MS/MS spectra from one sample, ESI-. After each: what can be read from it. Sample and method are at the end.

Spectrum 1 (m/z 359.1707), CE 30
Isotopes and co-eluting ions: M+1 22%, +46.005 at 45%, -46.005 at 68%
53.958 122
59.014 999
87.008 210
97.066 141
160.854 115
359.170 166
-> The ion is C17H27O8-. Observed at 8.0 min.
Peak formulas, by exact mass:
  59.014 C2H3O2-
  87.008 C3H3O3-
  97.066 C6H9O-
  359.170 C17H27O8- (precursor)

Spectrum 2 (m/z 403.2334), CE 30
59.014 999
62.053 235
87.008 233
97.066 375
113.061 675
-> The ion is C20H35O8-. Observed at 7.9 min.
Peak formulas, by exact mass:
  59.014 C2H3O2-
  87.008 C3H3O3-
  97.066 C6H9O-
  113.061 C6H9O2-

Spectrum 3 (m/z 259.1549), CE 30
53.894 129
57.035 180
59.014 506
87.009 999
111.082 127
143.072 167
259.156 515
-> The ion is C13H23O5-. Observed at 8.0 min.
Peak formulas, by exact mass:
  57.035 C3H5O-
  59.014 C2H3O2-
  87.009 C3H3O3-
  111.082 C7H11O-
  143.072 C7H11O3-
  259.156 C13H23O5- (precursor)

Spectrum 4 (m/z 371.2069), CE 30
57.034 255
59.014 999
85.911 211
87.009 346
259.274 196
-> The ion is C19H31O7-. Observed at 7.9 min.
Peak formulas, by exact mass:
  57.034 C3H5O-
  59.014 C2H3O2-
  87.009 C3H3O3-

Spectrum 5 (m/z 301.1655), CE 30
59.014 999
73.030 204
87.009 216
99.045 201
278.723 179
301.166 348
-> The ion is C15H25O6-. Observed at 8.0 min.
Peak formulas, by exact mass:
  59.014 C2H3O2-
  73.030 C3H5O2-
  87.009 C3H3O3-
  99.045 C5H7O2-
  301.166 C15H25O6- (precursor)

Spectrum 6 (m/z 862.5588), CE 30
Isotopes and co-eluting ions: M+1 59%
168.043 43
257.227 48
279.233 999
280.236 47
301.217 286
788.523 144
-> PC 18:2_20:5, C46H78NO8P, [M+CH3COO]-; phosphatidylcholine by its class-specific fragments. Observed at 7.9 min.
Peak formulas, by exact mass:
  168.043 C4H11NO4P-
  257.227 C19H29-
  279.233 C18H31O2-
  301.217 C20H29O2-
  788.523 C45H75NO8P-

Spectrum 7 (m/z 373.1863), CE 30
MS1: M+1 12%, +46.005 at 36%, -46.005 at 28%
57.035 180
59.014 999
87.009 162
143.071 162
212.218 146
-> The ion is C18H29O8-. Observed at 7.9 min.
Peak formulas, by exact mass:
  57.035 C3H5O-
  59.014 C2H3O2-
  87.009 C3H3O3-
  143.071 C7H11O3-

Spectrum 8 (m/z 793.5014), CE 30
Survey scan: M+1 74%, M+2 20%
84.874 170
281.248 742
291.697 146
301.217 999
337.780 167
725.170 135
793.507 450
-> Likely formula C44H75O10P ([M-H]-, ion C44H74O10P-). Observed at 8.0 min.
Peak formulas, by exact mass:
  281.248 C18H33O2-
  301.217 C20H29O2-
  793.507 C44H74O10P- (precursor)

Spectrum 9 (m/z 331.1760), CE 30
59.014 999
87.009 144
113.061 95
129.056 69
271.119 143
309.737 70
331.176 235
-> The ion is C16H27O7-. Observed at 7.9 min.
Peak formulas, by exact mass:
  59.014 C2H3O2-
  87.009 C3H3O3-
  113.061 C6H9O2-
  129.056 C6H9O3-
  271.119 C13H19O6-
  331.176 C16H27O7- (precursor)

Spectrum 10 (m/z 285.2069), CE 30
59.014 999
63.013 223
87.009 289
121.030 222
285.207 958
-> The ion is C16H29O4-. Observed at 7.9 min.
Peak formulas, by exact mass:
  59.014 C2H3O2-
  87.009 C3H3O3-
  121.030 C7H5O2-
  285.207 C16H29O4- (precursor)

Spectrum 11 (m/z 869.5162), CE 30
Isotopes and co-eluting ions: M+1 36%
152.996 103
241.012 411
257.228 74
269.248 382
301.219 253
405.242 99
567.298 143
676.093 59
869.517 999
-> Lipid: PI 17:0_20:5 (C46H79O13P, [M-H]-). Double-bond positions are not determined. Observed at 7.9 min.
Peak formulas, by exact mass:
  152.996 C3H6O5P-
  241.012 C6H10O8P-
  257.228 C19H29-
  269.248 C17H33O2-
  405.242 C20H38O6P-
  869.517 C46H78O13P- (precursor)

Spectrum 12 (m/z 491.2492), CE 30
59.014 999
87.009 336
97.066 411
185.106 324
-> The ion is C23H39O11-. Another ion of the same compound would help confirm this. Observed at 7.9 min.
Peak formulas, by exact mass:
  59.014 C2H3O2-
  87.009 C3H3O3-
  97.066 C6H9O-

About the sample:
Sample origin: Caenorhabditis elegans
Instrument: Thermo Orbitrap ID-X Tribrid
Sample: medium: NGM plates with OP50, 51 mM NaCl; method: negative mode lipidomics, C18; genotype: osm-8(dr170) mutant; time: day 1 adult; material: whole worms (day 1 adults); chromatography: Reversed phase; Thermo Accucore Vanquish C18+ UHPLC (100 x 2.1mm, 1.5um)
Dataset: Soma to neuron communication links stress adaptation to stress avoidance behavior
